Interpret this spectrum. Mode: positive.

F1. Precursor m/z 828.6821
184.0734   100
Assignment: Lipid: PC O-40:2 (C48H94NO7P, [M+H]+).
Peaks: m/z 184.0734 C5H15NO4P+

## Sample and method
Organism: Homo sapiens
Instrument: Thermo Q Exactive Orbitrap
Strain: 22Rv1
Material: prostate cancer cells
Extract: butanol-methanol 1:1
Genotype: THEM6 knockout 2 (CRISPR)
This injection: chromatography: Reversed phase; Acquity CSH C18 (100 x 2.1mm, 1.7um); condition: 22rv1_T6_KO2
Project: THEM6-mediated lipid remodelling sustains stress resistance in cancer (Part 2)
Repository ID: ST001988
